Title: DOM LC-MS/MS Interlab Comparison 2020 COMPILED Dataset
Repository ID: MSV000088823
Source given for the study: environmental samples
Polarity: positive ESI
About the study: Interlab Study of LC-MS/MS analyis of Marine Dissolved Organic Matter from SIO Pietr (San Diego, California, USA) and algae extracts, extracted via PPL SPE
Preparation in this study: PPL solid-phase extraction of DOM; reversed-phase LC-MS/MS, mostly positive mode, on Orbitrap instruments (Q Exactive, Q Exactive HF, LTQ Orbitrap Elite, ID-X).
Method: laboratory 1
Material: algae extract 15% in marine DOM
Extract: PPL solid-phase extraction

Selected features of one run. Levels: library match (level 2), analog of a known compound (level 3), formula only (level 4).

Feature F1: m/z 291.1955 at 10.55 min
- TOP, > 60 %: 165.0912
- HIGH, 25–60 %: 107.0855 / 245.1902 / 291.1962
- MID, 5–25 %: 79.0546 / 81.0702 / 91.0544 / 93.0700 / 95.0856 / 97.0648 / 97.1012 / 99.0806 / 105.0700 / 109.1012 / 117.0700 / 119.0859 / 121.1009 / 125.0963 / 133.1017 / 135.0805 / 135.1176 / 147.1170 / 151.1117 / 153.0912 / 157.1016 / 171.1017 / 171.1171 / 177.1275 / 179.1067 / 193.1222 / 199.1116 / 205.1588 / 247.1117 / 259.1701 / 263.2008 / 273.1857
Composition C18H27O3+; not identified further. Estimated probability 1.00.
Peak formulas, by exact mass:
- m/z 79.0546 C6H7+
- m/z 81.0702 C6H9+
- m/z 91.0544 C7H7+
- m/z 93.0700 C7H9+ (C11H18O3 lost)
- m/z 95.0856 C7H11+ (C11H16O3 lost)
- m/z 97.0648 C6H9O+ (C12H18O2 lost)
- m/z 97.1012 C7H13+ (C11H14O3 lost)
- m/z 99.0806 C6H11O+ (C12H16O2 lost)
- m/z 105.0700 C8H9+ (C10H18O3 lost)
- m/z 107.0855 C8H11+ (C10H16O3 lost)
- m/z 109.1012 C8H13+ (C10H14O3 lost)
- m/z 117.0700 C9H9+ (C9H18O3 lost)
- m/z 119.0859 C9H11+ (C9H16O3 lost)
- m/z 121.1009 C9H13+ (C9H14O3 lost)
- m/z 125.0963 C8H13O+ (C10H14O2 lost)
- m/z 133.1017 C10H13+ (C8H14O3 lost)
- m/z 135.0805 C9H11O+ (C9H16O2 lost)
- m/z 135.1176 C10H15+ (C8H12O3 lost)
- m/z 147.1170 C11H15+ (C7H12O3 lost)
- m/z 151.1117 C10H15O+ (C8H12O2 lost)
- m/z 153.0912 C9H13O2+ (C9H14O lost)
- m/z 157.1016 C12H13+ (C6H14O3 lost)
- m/z 165.0912 C10H13O2+ (C8H14O lost)
- m/z 171.1017 C9H15O3+ (C9H12 lost)
- m/z 171.1171 C13H15+ (C5H12O3 lost)
- m/z 177.1275 C12H17O+ (C6H10O2 lost)
- m/z 179.1067 C11H15O2+ (C7H12O lost)
- m/z 193.1222 C12H17O2+ (C6H10O lost)
- m/z 205.1588 C14H21O+ (C4H6O2 lost)
- m/z 245.1902 C17H25O+ (CH2O2 lost)
- m/z 259.1701 C17H23O2+ (CH4O lost)
- m/z 263.2008 C17H27O2+ (CO lost)
- m/z 273.1857 C18H25O2+ (H2O lost)
- m/z 291.1962 precursor

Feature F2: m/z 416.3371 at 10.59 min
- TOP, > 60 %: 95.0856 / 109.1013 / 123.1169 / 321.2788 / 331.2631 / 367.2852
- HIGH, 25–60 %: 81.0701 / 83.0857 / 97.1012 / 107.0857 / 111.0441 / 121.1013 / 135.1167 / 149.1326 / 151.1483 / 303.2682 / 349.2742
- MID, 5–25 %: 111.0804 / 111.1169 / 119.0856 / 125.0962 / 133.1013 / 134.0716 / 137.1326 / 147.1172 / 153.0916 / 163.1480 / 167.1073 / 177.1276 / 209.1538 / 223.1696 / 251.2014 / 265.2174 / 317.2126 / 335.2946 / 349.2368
Composition C23H46NO5+; not identified further. Estimated probability 1.00.
Peak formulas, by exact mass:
- m/z 81.0701 C6H9+
- m/z 83.0857 C6H11+
- m/z 95.0856 C7H11+
- m/z 97.1012 C7H13+
- m/z 107.0857 C8H11+
- m/z 109.1013 C8H13+
- m/z 111.0441 C6H7O2+
- m/z 111.0804 C7H11O+
- m/z 111.1169 C8H15+
- m/z 119.0856 C9H11+
- m/z 121.1013 C9H13+
- m/z 123.1169 C9H15+
- m/z 125.0962 C8H13O+
- m/z 133.1013 C10H13+
- m/z 135.1167 C10H15+
- m/z 137.1326 C10H17+
- m/z 147.1172 C11H15+
- m/z 149.1326 C11H17+
- m/z 151.1483 C11H19+
- m/z 153.0916 C9H13O2+
- m/z 163.1480 C12H19+
- m/z 167.1073 C10H15O2+
- m/z 177.1276 C12H17O+
- m/z 209.1538 C13H21O2+
- m/z 223.1696 C14H23O2+ (C9H23NO3 lost)
- m/z 303.2682 C21H35O+ (C2H11NO4 lost)
- m/z 321.2788 C21H37O2+ (C2H9NO3 lost)
- m/z 331.2631 C22H35O2+ (CH11NO3 lost)
- m/z 335.2946 C22H39O2+ (CH7NO3 lost)
- m/z 349.2742 C22H37O3+ (CH9NO2 lost)
- m/z 367.2852 C22H39O4+ (CH7NO lost)

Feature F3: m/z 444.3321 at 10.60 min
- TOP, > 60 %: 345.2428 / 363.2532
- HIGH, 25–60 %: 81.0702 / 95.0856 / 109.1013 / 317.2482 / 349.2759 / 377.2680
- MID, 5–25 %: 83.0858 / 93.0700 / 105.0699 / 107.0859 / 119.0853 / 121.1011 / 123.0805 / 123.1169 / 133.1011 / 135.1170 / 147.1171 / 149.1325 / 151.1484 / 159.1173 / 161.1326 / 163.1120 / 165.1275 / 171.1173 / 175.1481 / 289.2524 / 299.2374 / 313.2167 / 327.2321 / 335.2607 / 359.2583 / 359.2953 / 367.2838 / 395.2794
C24H46NO6+; most likely C24H42O6 as [M+NH4]+. No structure assigned. Estimated probability 0.98.
Peak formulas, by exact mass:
- m/z 81.0702 C6H9+
- m/z 83.0858 C6H11+
- m/z 93.0700 C7H9+
- m/z 95.0856 C7H11+
- m/z 105.0699 C8H9+
- m/z 107.0859 C8H11+
- m/z 109.1013 C8H13+
- m/z 119.0853 C9H11+
- m/z 121.1011 C9H13+
- m/z 123.0805 C8H11O+
- m/z 123.1169 C9H15+
- m/z 133.1011 C10H13+
- m/z 135.1170 C10H15+
- m/z 147.1171 C11H15+
- m/z 149.1325 C11H17+
- m/z 151.1484 C11H19+
- m/z 159.1173 C12H15+
- m/z 161.1326 C12H17+
- m/z 163.1120 C11H15O+
- m/z 165.1275 C11H17O+
- m/z 171.1173 C13H15+
- m/z 175.1481 C13H19+
- m/z 299.2374 C21H31O+ (C3H15NO5 lost)
- m/z 313.2167 C21H29O2+ (C3H17NO4 lost)
- m/z 317.2482 C21H33O2+ (C3H13NO4 lost)
- m/z 327.2321 C22H31O2+ (C2H15NO4 lost)
- m/z 345.2428 C22H33O3+ (C2H13NO3 lost)
- m/z 359.2583 C23H35O3+ (CH11NO3 lost)
- m/z 363.2532 C22H35O4+ (C2H11NO2 lost)
- m/z 367.2838 C22H39O4+ (C2H7NO2 lost)
- m/z 377.2680 C23H37O4+ (CH9NO2 lost)
- m/z 395.2794 C23H39O5+ (CH7NO lost)

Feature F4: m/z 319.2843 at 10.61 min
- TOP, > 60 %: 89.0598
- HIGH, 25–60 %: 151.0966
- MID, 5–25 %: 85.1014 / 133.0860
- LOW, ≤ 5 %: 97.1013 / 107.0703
C18H38O4, seen as [M+H]+. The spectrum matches Triethylene Glycol Monododecyl Ether, CCCCCCCCCCCCOCCOCCOCCO (MSI level 2). Branching and double-bond position are not determined by this spectrum.
Peak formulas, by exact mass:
- m/z 85.1014 C6H13+
- m/z 97.1013 C7H13+
- m/z 107.0703 C4H11O3+
- m/z 151.0966 C6H15O4+ (C12H24 lost)

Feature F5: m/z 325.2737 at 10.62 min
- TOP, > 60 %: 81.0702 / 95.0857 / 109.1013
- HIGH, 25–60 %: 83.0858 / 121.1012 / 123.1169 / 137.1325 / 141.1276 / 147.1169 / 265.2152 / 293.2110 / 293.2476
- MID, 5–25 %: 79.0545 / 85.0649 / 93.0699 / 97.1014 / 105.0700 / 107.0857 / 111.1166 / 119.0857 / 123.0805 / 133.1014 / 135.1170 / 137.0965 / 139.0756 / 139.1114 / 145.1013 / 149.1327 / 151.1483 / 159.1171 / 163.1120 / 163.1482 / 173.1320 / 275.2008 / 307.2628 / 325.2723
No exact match. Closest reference: FA 20:3 ([M+H]+ 307.2632), shifted by +18.0106 (+H2O). Ion formula C20H37O3+. The scaffold is a hypothesis.
Peak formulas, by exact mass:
- m/z 79.0545 C6H7+
- m/z 81.0702 C6H9+
- m/z 83.0858 C6H11+
- m/z 85.0649 C5H9O+
- m/z 93.0699 C7H9+
- m/z 95.0857 C7H11+
- m/z 97.1014 C7H13+
- m/z 105.0700 C8H9+
- m/z 107.0857 C8H11+
- m/z 109.1013 C8H13+
- m/z 111.1166 C8H15+
- m/z 119.0857 C9H11+
- m/z 121.1012 C9H13+
- m/z 123.0805 C8H11O+
- m/z 123.1169 C9H15+
- m/z 133.1014 C10H13+ (C10H24O3 lost)
- m/z 135.1170 C10H15+ (C10H22O3 lost)
- m/z 137.0965 C9H13O+ (C11H24O2 lost)
- m/z 137.1325 C10H17+ (C10H20O3 lost)
- m/z 139.1114 C9H15O+ (C11H22O2 lost)
- m/z 141.1276 C9H17O+ (C11H20O2 lost)
- m/z 145.1013 C11H13+ (C9H24O3 lost)
- m/z 147.1169 C11H15+ (C9H22O3 lost)
- m/z 149.1327 C11H17+ (C9H20O3 lost)
- m/z 151.1483 C11H19+ (C9H18O3 lost)
- m/z 159.1171 C12H15+ (C8H22O3 lost)
- m/z 163.1120 C11H15O+ (C9H22O2 lost)
- m/z 163.1482 C12H19+ (C8H18O3 lost)
- m/z 173.1320 C13H17+ (C7H20O3 lost)
- m/z 307.2628 C20H35O2+ (H2O lost)
- m/z 325.2723 precursor

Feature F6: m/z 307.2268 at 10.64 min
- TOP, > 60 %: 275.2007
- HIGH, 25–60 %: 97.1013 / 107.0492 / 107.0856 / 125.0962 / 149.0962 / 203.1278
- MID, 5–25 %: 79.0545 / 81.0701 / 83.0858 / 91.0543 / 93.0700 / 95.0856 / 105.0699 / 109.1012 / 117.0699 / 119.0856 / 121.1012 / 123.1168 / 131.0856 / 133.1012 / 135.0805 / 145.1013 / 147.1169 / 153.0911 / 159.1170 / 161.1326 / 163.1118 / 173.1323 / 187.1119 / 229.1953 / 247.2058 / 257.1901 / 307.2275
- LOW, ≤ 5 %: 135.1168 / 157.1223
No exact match. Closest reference: FA 18:2;O3 ([M+H-2H2O]+ 293.2111), shifted by +14.0157 (+CH2). That gives C19H31O3+. Suggests one more CH2 (methylated form or homolog). Treat the relationship as a lead only.
Peak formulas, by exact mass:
- m/z 79.0545 C6H7+
- m/z 81.0701 C6H9+
- m/z 83.0858 C6H11+
- m/z 91.0543 C7H7+
- m/z 93.0700 C7H9+
- m/z 95.0856 C7H11+
- m/z 97.1013 C7H13+
- m/z 105.0699 C8H9+
- m/z 107.0492 C7H7O+
- m/z 107.0856 C8H11+
- m/z 109.1012 C8H13+ (C11H18O3 lost)
- m/z 117.0699 C9H9+ (C10H22O3 lost)
- m/z 119.0856 C9H11+ (C10H20O3 lost)
- m/z 121.1012 C9H13+ (C10H18O3 lost)
- m/z 123.1168 C9H15+ (C10H16O3 lost)
- m/z 125.0962 C8H13O+ (C11H18O2 lost)
- m/z 131.0856 C10H11+ (C9H20O3 lost)
- m/z 133.1012 C10H13+ (C9H18O3 lost)
- m/z 135.0805 C9H11O+ (C10H20O2 lost)
- m/z 135.1168 C10H15+ (C9H16O3 lost)
- m/z 145.1013 C11H13+ (C8H18O3 lost)
- m/z 147.1169 C11H15+ (C8H16O3 lost)
- m/z 149.0962 C10H13O+ (C9H18O2 lost)
- m/z 159.1170 C12H15+ (C7H16O3 lost)
- m/z 161.1326 C12H17+ (C7H14O3 lost)
- m/z 163.1118 C11H15O+ (C8H16O2 lost)
- m/z 173.1323 C13H17+ (C6H14O3 lost)
- m/z 229.1953 C17H25+ (C2H6O3 lost)
- m/z 247.2058 C17H27O+ (C2H4O2 lost)
- m/z 257.1901 C18H25O+ (CH6O2 lost)
- m/z 275.2007 C18H27O2+ (CH4O lost)
- m/z 307.2275 precursor

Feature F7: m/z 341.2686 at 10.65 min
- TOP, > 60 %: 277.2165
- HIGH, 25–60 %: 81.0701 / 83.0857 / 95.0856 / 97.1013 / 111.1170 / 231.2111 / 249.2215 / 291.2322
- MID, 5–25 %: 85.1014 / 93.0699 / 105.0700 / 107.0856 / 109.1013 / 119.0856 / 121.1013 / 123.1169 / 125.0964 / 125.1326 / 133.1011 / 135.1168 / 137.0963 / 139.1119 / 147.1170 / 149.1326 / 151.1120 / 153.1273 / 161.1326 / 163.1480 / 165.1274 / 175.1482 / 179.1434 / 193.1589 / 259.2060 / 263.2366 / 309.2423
Composition C20H37O4+; not identified further. Estimated probability 1.00.
Peak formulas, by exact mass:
- m/z 81.0701 C6H9+
- m/z 83.0857 C6H11+
- m/z 85.1014 C6H13+
- m/z 93.0699 C7H9+
- m/z 95.0856 C7H11+
- m/z 97.1013 C7H13+
- m/z 105.0700 C8H9+
- m/z 107.0856 C8H11+
- m/z 109.1013 C8H13+
- m/z 111.1170 C8H15+
- m/z 119.0856 C9H11+
- m/z 121.1013 C9H13+
- m/z 123.1169 C9H15+
- m/z 125.0964 C8H13O+
- m/z 125.1326 C9H17+
- m/z 133.1011 C10H13+
- m/z 135.1168 C10H15+
- m/z 137.0963 C9H13O+
- m/z 139.1119 C9H15O+
- m/z 147.1170 C11H15+ (C9H22O4 lost)
- m/z 149.1326 C11H17+ (C9H20O4 lost)
- m/z 151.1120 C10H15O+ (C10H22O3 lost)
- m/z 153.1273 C10H17O+ (C10H20O3 lost)
- m/z 161.1326 C12H17+ (C8H20O4 lost)
- m/z 163.1480 C12H19+ (C8H18O4 lost)
- m/z 165.1274 C11H17O+ (C9H20O3 lost)
- m/z 175.1482 C13H19+ (C7H18O4 lost)
- m/z 179.1434 C12H19O+ (C8H18O3 lost)
- m/z 193.1589 C13H21O+ (C7H16O3 lost)
- m/z 231.2111 C17H27+ (C3H10O4 lost)
- m/z 249.2215 C17H29O+ (C3H8O3 lost)
- m/z 259.2060 C18H27O+ (C2H10O3 lost)
- m/z 263.2366 C18H31O+ (C2H6O3 lost)
- m/z 277.2165 C18H29O2+ (C2H8O2 lost)
- m/z 291.2322 C19H31O2+ (CH6O2 lost)
- m/z 309.2423 C19H33O3+ (CH4O lost)

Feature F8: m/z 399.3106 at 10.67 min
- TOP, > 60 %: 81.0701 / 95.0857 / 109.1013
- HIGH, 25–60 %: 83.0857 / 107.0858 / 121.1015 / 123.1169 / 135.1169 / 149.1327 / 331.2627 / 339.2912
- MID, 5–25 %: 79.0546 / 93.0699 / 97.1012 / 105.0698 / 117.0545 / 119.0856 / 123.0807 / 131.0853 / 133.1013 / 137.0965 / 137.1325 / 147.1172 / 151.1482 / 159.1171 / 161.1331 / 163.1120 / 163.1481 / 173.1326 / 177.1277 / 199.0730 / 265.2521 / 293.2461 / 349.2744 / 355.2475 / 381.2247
C23H43O5+; most likely C23H42O5 as [M+H]+. No structure assigned. Estimated probability 0.91.
Peak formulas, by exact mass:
- m/z 79.0546 C6H7+
- m/z 81.0701 C6H9+
- m/z 83.0857 C6H11+
- m/z 93.0699 C7H9+
- m/z 95.0857 C7H11+
- m/z 97.1012 C7H13+
- m/z 105.0698 C8H9+
- m/z 107.0858 C8H11+
- m/z 109.1013 C8H13+
- m/z 117.0545 C5H9O3+
- m/z 119.0856 C9H11+
- m/z 121.1015 C9H13+
- m/z 123.0807 C8H11O+
- m/z 123.1169 C9H15+
- m/z 131.0853 C10H11+
- m/z 133.1013 C10H13+
- m/z 135.1169 C10H15+
- m/z 137.0965 C9H13O+
- m/z 137.1325 C10H17+
- m/z 147.1172 C11H15+
- m/z 149.1327 C11H17+
- m/z 151.1482 C11H19+
- m/z 159.1171 C12H15+
- m/z 161.1331 C12H17+
- m/z 163.1120 C11H15O+
- m/z 163.1481 C12H19+
- m/z 173.1326 C13H17+
- m/z 177.1277 C12H17O+
- m/z 265.2521 C18H33O+ (C5H10O4 lost)
- m/z 331.2627 C22H35O2+ (CH8O3 lost)
- m/z 349.2744 C22H37O3+ (CH6O2 lost)
- m/z 355.2475 C20H35O5+ (C3H8 lost)

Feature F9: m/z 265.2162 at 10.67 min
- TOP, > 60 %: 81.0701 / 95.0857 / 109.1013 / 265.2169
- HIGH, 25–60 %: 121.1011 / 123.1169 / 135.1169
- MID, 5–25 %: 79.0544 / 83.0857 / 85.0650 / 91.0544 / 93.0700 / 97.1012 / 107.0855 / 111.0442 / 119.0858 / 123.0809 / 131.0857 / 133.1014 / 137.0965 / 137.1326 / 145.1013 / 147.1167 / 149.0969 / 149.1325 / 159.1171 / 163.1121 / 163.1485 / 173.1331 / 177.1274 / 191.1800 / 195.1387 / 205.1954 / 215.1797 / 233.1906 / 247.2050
Composition C17H29O2+; not identified further. Likely class: Fatty Acyls. Estimated probability 1.00.
Peak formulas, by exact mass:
- m/z 79.0544 C6H7+ (C11H22O2 lost)
- m/z 81.0701 C6H9+ (C11H20O2 lost)
- m/z 83.0857 C6H11+ (C11H18O2 lost)
- m/z 85.0650 C5H9O+ (C12H20O lost)
- m/z 91.0544 C7H7+ (C10H22O2 lost)
- m/z 93.0700 C7H9+ (C10H20O2 lost)
- m/z 95.0857 C7H11+ (C10H18O2 lost)
- m/z 97.1012 C7H13+ (C10H16O2 lost)
- m/z 107.0855 C8H11+ (C9H18O2 lost)
- m/z 109.1013 C8H13+ (C9H16O2 lost)
- m/z 111.0442 C6H7O2+ (C11H22 lost)
- m/z 119.0858 C9H11+ (C8H18O2 lost)
- m/z 121.1011 C9H13+ (C8H16O2 lost)
- m/z 123.0809 C8H11O+ (C9H18O lost)
- m/z 123.1169 C9H15+ (C8H14O2 lost)
- m/z 131.0857 C10H11+ (C7H18O2 lost)
- m/z 133.1014 C10H13+ (C7H16O2 lost)
- m/z 135.1169 C10H15+ (C7H14O2 lost)
- m/z 137.0965 C9H13O+ (C8H16O lost)
- m/z 137.1326 C10H17+ (C7H12O2 lost)
- m/z 145.1013 C11H13+ (C6H16O2 lost)
- m/z 147.1167 C11H15+ (C6H14O2 lost)
- m/z 149.0969 C10H13O+ (C7H16O lost)
- m/z 149.1325 C11H17+ (C6H12O2 lost)
- m/z 163.1121 C11H15O+ (C6H14O lost)
- m/z 163.1485 C12H19+ (C5H10O2 lost)
- m/z 177.1274 C12H17O+ (C5H12O lost)
- m/z 191.1800 C14H23+ (C3H6O2 lost)
- m/z 195.1387 C12H19O2+ (C5H10 lost)
- m/z 205.1954 C15H25+ (C2H4O2 lost)
- m/z 215.1797 C16H23+ (CH6O2 lost)
- m/z 233.1906 C16H25O+ (CH4O lost)
- m/z 247.2050 C17H27O+ (H2O lost)
- m/z 265.2169 precursor

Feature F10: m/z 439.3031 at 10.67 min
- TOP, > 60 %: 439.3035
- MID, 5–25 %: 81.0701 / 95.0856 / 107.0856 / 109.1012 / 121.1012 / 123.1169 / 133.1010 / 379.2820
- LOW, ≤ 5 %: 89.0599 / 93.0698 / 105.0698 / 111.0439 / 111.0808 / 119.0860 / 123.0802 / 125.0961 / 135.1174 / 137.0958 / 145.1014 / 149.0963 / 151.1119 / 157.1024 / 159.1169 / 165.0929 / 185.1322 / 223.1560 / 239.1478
C23H44NaO6+; most likely C23H44O6 as [M+Na]+. No structure assigned. Another ion of the same compound would help confirm this. Estimated probability 0.93.
Peak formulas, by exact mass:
- m/z 81.0701 C6H9+
- m/z 93.0698 C7H9+
- m/z 95.0856 C7H11+
- m/z 105.0698 C8H9+
- m/z 107.0856 C8H11+
- m/z 109.1012 C8H13+
- m/z 111.0439 C6H7O2+
- m/z 111.0808 C7H11O+
- m/z 119.0860 C9H11+
- m/z 121.1012 C9H13+
- m/z 123.0802 C8H11O+
- m/z 123.1169 C9H15+
- m/z 125.0961 C8H13O+
- m/z 133.1010 C10H13+
- m/z 135.1174 C10H15+
- m/z 137.0958 C9H13O+
- m/z 145.1014 C11H13+
- m/z 149.0963 C10H13O+
- m/z 151.1119 C10H15O+
- m/z 159.1169 C12H15+
- m/z 185.1322 C14H17+
- m/z 379.2820 C21H40NaO4+ (C2H4O2 lost)
- m/z 439.3035 precursor

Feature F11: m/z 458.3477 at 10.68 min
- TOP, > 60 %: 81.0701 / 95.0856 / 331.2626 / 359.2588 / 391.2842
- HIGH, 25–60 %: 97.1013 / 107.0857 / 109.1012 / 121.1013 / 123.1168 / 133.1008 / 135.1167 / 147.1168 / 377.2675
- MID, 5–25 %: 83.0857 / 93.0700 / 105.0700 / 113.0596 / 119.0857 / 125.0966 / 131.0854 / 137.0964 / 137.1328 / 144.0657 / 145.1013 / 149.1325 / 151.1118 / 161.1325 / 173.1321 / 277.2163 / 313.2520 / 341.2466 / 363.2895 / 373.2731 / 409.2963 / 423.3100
C25H48NO6+; most likely C25H44O6 as [M+NH4]+. No structure assigned. Estimated probability 0.97.
Peak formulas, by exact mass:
- m/z 81.0701 C6H9+
- m/z 83.0857 C6H11+
- m/z 93.0700 C7H9+
- m/z 95.0856 C7H11+
- m/z 97.1013 C7H13+
- m/z 105.0700 C8H9+
- m/z 107.0857 C8H11+
- m/z 109.1012 C8H13+
- m/z 113.0596 C6H9O2+
- m/z 119.0857 C9H11+
- m/z 121.1013 C9H13+
- m/z 123.1168 C9H15+
- m/z 125.0966 C8H13O+
- m/z 131.0854 C10H11+
- m/z 133.1008 C10H13+
- m/z 135.1167 C10H15+
- m/z 137.0964 C9H13O+
- m/z 137.1328 C10H17+
- m/z 145.1013 C11H13+
- m/z 147.1168 C11H15+
- m/z 149.1325 C11H17+
- m/z 151.1118 C10H15O+
- m/z 161.1325 C12H17+
- m/z 173.1321 C13H17+
- m/z 313.2520 C22H33O+ (C3H15NO5 lost)
- m/z 331.2626 C22H35O2+ (C3H13NO4 lost)
- m/z 359.2588 C23H35O3+ (C2H13NO3 lost)
- m/z 363.2895 C23H39O3+ (C2H9NO3 lost)
- m/z 373.2731 C24H37O3+ (CH11NO3 lost)
- m/z 391.2842 C24H39O4+ (CH9NO2 lost)
- m/z 409.2963 C24H41O5+ (CH7NO lost)
- m/z 423.3100 C25H43O5+ (H2O + NH3 lost)

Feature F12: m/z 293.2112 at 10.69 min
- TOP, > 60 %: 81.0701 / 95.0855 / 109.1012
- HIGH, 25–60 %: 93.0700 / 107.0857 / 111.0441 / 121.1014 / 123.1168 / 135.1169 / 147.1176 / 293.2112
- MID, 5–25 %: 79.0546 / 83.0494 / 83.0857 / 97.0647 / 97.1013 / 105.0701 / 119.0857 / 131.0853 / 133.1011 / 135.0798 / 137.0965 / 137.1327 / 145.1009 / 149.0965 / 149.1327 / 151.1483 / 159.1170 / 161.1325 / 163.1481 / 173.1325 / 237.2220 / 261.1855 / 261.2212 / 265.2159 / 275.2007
Composition C18H29O3+; not identified further. Estimated probability 0.99.
Peak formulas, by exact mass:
- m/z 79.0546 C6H7+
- m/z 81.0701 C6H9+
- m/z 83.0494 C5H7O+
- m/z 83.0857 C6H11+
- m/z 93.0700 C7H9+
- m/z 95.0855 C7H11+ (C11H18O3 lost)
- m/z 97.0647 C6H9O+ (C12H20O2 lost)
- m/z 97.1013 C7H13+ (C11H16O3 lost)
- m/z 105.0701 C8H9+ (C10H20O3 lost)
- m/z 107.0857 C8H11+ (C10H18O3 lost)
- m/z 109.1012 C8H13+ (C10H16O3 lost)
- m/z 111.0441 C6H7O2+ (C12H22O lost)
- m/z 119.0857 C9H11+ (C9H18O3 lost)
- m/z 121.1014 C9H13+ (C9H16O3 lost)
- m/z 123.1168 C9H15+ (C9H14O3 lost)
- m/z 131.0853 C10H11+ (C8H18O3 lost)
- m/z 133.1011 C10H13+ (C8H16O3 lost)
- m/z 135.0798 C9H11O+ (C9H18O2 lost)
- m/z 135.1169 C10H15+ (C8H14O3 lost)
- m/z 137.0965 C9H13O+ (C9H16O2 lost)
- m/z 137.1327 C10H17+ (C8H12O3 lost)
- m/z 145.1009 C11H13+ (C7H16O3 lost)
- m/z 147.1176 C11H15+ (C7H14O3 lost)
- m/z 149.0965 C10H13O+ (C8H16O2 lost)
- m/z 149.1327 C11H17+ (C7H12O3 lost)
- m/z 151.1483 C11H19+ (C7H10O3 lost)
- m/z 159.1170 C12H15+ (C6H14O3 lost)
- m/z 161.1325 C12H17+ (C6H12O3 lost)
- m/z 163.1481 C12H19+ (C6H10O3 lost)
- m/z 173.1325 C13H17+ (C5H12O3 lost)
- m/z 237.2220 C16H29O+ (C2O2 lost)
- m/z 261.1855 C17H25O2+ (CH4O lost)
- m/z 265.2159 C17H29O2+ (CO lost)
- m/z 275.2007 C18H27O2+ (H2O lost)
- m/z 293.2112 precursor

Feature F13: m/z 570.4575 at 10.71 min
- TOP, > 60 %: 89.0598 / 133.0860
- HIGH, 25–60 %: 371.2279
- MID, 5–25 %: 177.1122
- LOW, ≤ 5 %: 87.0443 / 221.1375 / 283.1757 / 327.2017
C29H64NO9+; most likely C29H60O9 as [M+NH4]+. No structure assigned. Likely class: Organooxygen compounds. Estimated probability 0.96.
Possible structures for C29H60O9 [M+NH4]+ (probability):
- 26% CCCCCCCCCCCC(C)OCCOCCOCCOCCOCCOCCOCCOCCO
- 14% CCCCCCCCCCCCCOCCOCCOCCOCCOCCOCCOCCOCCO
- 4% CCCCCCCCCCC(CC)OCCOCCOCCOCCOCCOCCOCCOCCO (in silico)
- 3% CCCCCCC(CCCCCC)OCCOCCOCCOCCOCCOCCOCCOCCO (in silico)
- 53% not listed
Peak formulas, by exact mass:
- m/z 89.0598 C4H9O2+
- m/z 133.0860 C6H13O3+
- m/z 177.1122 C8H17O4+
- m/z 371.2279 C16H35O9+ (C13H29N lost)

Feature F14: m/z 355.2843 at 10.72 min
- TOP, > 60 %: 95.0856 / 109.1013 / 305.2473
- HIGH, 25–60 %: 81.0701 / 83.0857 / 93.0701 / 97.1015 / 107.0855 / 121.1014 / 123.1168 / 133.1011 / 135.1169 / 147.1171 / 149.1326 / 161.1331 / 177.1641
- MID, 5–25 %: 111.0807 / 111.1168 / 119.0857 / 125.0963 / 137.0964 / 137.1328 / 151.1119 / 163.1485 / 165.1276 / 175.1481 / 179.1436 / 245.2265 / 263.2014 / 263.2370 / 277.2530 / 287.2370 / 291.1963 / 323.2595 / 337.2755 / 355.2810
C21H39O4+; most likely C21H38O4 as [M+H]+. No structure assigned. Estimated probability 0.77.
Peak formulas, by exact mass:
- m/z 81.0701 C6H9+
- m/z 83.0857 C6H11+
- m/z 93.0701 C7H9+
- m/z 95.0856 C7H11+
- m/z 97.1015 C7H13+
- m/z 107.0855 C8H11+
- m/z 109.1013 C8H13+
- m/z 111.0807 C7H11O+
- m/z 111.1168 C8H15+
- m/z 119.0857 C9H11+
- m/z 121.1014 C9H13+
- m/z 123.1168 C9H15+
- m/z 125.0963 C8H13O+
- m/z 133.1011 C10H13+
- m/z 135.1169 C10H15+
- m/z 137.0964 C9H13O+
- m/z 137.1328 C10H17+
- m/z 147.1171 C11H15+
- m/z 149.1326 C11H17+
- m/z 151.1119 C10H15O+
- m/z 161.1331 C12H17+ (C9H22O4 lost)
- m/z 163.1485 C12H19+ (C9H20O4 lost)
- m/z 165.1276 C11H17O+ (C10H22O3 lost)
- m/z 175.1481 C13H19+ (C8H20O4 lost)
- m/z 177.1641 C13H21+ (C8H18O4 lost)
- m/z 179.1436 C12H19O+ (C9H20O3 lost)
- m/z 245.2265 C18H29+ (C3H10O4 lost)
- m/z 263.2370 C18H31O+ (C3H8O3 lost)
- m/z 277.2530 C19H33O+ (C2H6O3 lost)
- m/z 287.2370 C20H31O+ (CH8O3 lost)
- m/z 305.2473 C20H33O2+ (CH6O2 lost)
- m/z 355.2810 precursor

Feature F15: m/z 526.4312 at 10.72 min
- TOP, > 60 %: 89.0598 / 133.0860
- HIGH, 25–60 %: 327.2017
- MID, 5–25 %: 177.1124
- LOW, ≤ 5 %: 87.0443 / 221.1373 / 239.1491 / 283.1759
C27H60NO8+; most likely C27H56O8 as [M+NH4]+. No structure assigned. Likely class: Organooxygen compounds. Estimated probability 0.99.
Possible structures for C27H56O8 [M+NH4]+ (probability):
- 19% CCCCCCCCCCCCCOCCOCCOCCOCCOCCOCCOCCO
- 10% CCCCCCCCCCCC(C)OCCOCCOCCOCCOCCOCCOCCO (in silico)
- 71% not listed
Peak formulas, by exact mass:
- m/z 239.1491 C10H23O6+
- m/z 283.1759 C12H27O7+
- m/z 327.2017 C14H31O8+ (C13H29N lost)

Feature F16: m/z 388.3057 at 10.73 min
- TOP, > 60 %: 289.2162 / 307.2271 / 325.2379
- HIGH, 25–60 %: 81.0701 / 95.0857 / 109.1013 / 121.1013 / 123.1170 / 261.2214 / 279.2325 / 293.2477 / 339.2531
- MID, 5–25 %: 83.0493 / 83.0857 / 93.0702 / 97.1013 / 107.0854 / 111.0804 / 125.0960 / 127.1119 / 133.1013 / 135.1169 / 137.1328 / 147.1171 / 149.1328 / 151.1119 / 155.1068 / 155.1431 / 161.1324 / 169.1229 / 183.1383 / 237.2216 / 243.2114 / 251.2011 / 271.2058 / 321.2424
Composition C21H42NO5+; not identified further. Estimated probability 1.00.
Peak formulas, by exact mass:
- m/z 81.0701 C6H9+
- m/z 83.0493 C5H7O+
- m/z 83.0857 C6H11+
- m/z 93.0702 C7H9+
- m/z 95.0857 C7H11+
- m/z 97.1013 C7H13+
- m/z 107.0854 C8H11+
- m/z 109.1013 C8H13+
- m/z 111.0804 C7H11O+
- m/z 121.1013 C9H13+
- m/z 123.1170 C9H15+
- m/z 125.0960 C8H13O+
- m/z 127.1119 C8H15O+
- m/z 133.1013 C10H13+
- m/z 135.1169 C10H15+
- m/z 137.1328 C10H17+
- m/z 147.1171 C11H15+
- m/z 149.1328 C11H17+
- m/z 151.1119 C10H15O+
- m/z 155.1068 C9H15O2+
- m/z 155.1431 C10H19O+
- m/z 161.1324 C12H17+
- m/z 169.1229 C10H17O2+
- m/z 183.1383 C11H19O2+
- m/z 237.2216 C16H29O+ (C5H13NO4 lost)
- m/z 243.2114 C18H27+ (C3H15NO5 lost)
- m/z 261.2214 C18H29O+ (C3H13NO4 lost)
- m/z 271.2058 C19H27O+ (C2H15NO4 lost)
- m/z 279.2325 C18H31O2+ (C3H11NO3 lost)
- m/z 289.2162 C19H29O2+ (C2H13NO3 lost)
- m/z 293.2477 C19H33O2+ (C2H9NO3 lost)
- m/z 307.2271 C19H31O3+ (C2H11NO2 lost)
- m/z 321.2424 C20H33O3+ (CH9NO2 lost)
- m/z 325.2379 C19H33O4+ (C2H9NO lost)
- m/z 339.2531 C20H35O4+ (CH7NO lost)

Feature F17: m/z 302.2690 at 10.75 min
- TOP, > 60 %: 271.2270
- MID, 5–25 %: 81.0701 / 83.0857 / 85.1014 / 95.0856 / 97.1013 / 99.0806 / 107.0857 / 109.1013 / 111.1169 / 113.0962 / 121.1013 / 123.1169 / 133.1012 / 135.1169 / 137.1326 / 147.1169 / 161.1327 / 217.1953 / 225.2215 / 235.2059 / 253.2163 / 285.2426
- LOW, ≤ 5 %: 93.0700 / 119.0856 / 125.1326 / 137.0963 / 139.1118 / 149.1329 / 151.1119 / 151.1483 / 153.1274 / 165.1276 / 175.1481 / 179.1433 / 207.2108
Composition C17H36NO3+; not identified further. Estimated probability 1.00.
Peak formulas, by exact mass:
- m/z 81.0701 C6H9+
- m/z 83.0857 C6H11+
- m/z 85.1014 C6H13+
- m/z 95.0856 C7H11+
- m/z 97.1013 C7H13+
- m/z 99.0806 C6H11O+
- m/z 107.0857 C8H11+ (C9H25NO3 lost)
- m/z 109.1013 C8H13+ (C9H23NO3 lost)
- m/z 111.1169 C8H15+ (C9H21NO3 lost)
- m/z 113.0962 C7H13O+ (C10H23NO2 lost)
- m/z 121.1013 C9H13+ (C8H23NO3 lost)
- m/z 123.1169 C9H15+ (C8H21NO3 lost)
- m/z 133.1012 C10H13+ (C7H23NO3 lost)
- m/z 135.1169 C10H15+ (C7H21NO3 lost)
- m/z 137.1326 C10H17+ (C7H19NO3 lost)
- m/z 147.1169 C11H15+ (C6H21NO3 lost)
- m/z 151.1483 C11H19+ (C6H17NO3 lost)
- m/z 161.1327 C12H17+ (C5H19NO3 lost)
- m/z 165.1276 C11H17O+ (C6H19NO2 lost)
- m/z 217.1953 C16H25+ (CH11NO3 lost)
- m/z 225.2215 C15H29O+ (C2H7NO2 lost)
- m/z 235.2059 C16H27O+ (CH9NO2 lost)
- m/z 253.2163 C16H29O2+ (CH7NO lost)
- m/z 271.2270 C16H31O3+ (CH5N lost)
- m/z 285.2426 C17H33O3+ (NH3 lost)

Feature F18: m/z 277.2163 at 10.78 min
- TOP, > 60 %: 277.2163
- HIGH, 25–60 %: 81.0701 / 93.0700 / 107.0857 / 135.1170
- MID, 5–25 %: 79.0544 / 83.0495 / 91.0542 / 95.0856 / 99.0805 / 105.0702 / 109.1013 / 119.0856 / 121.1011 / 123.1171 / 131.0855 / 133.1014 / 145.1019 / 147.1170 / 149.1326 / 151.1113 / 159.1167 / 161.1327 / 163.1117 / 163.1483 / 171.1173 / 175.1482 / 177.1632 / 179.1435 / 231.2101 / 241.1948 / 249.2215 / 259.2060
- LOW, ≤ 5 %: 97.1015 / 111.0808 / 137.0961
Composition C18H29O2+; not identified further. Estimated probability 1.00.
Peak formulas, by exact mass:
- m/z 79.0544 C6H7+ (C12H22O2 lost)
- m/z 81.0701 C6H9+ (C12H20O2 lost)
- m/z 83.0495 C5H7O+ (C13H22O lost)
- m/z 91.0542 C7H7+ (C11H22O2 lost)
- m/z 93.0700 C7H9+ (C11H20O2 lost)
- m/z 95.0856 C7H11+ (C11H18O2 lost)
- m/z 97.1015 C7H13+ (C11H16O2 lost)
- m/z 99.0805 C6H11O+ (C12H18O lost)
- m/z 105.0702 C8H9+ (C10H20O2 lost)
- m/z 107.0857 C8H11+ (C10H18O2 lost)
- m/z 109.1013 C8H13+ (C10H16O2 lost)
- m/z 111.0808 C7H11O+ (C11H18O lost)
- m/z 119.0856 C9H11+ (C9H18O2 lost)
- m/z 121.1011 C9H13+ (C9H16O2 lost)
- m/z 123.1171 C9H15+ (C9H14O2 lost)
- m/z 131.0855 C10H11+ (C8H18O2 lost)
- m/z 133.1014 C10H13+ (C8H16O2 lost)
- m/z 135.1170 C10H15+ (C8H14O2 lost)
- m/z 137.0961 C9H13O+ (C9H16O lost)
- m/z 145.1019 C11H13+ (C7H16O2 lost)
- m/z 147.1170 C11H15+ (C7H14O2 lost)
- m/z 149.1326 C11H17+ (C7H12O2 lost)
- m/z 151.1113 C10H15O+ (C8H14O lost)
- m/z 159.1167 C12H15+ (C6H14O2 lost)
- m/z 161.1327 C12H17+ (C6H12O2 lost)
- m/z 163.1117 C11H15O+ (C7H14O lost)
- m/z 163.1483 C12H19+ (C6H10O2 lost)
- m/z 175.1482 C13H19+ (C5H10O2 lost)
- m/z 177.1632 C13H21+ (C5H8O2 lost)
- m/z 179.1435 C12H19O+ (C6H10O lost)
- m/z 231.2101 C17H27+ (CH2O2 lost)
- m/z 241.1948 C18H25+ (2 H2O lost)
- m/z 249.2215 C17H29O+ (CO lost)
- m/z 259.2060 C18H27O+ (H2O lost)
- m/z 277.2163 precursor
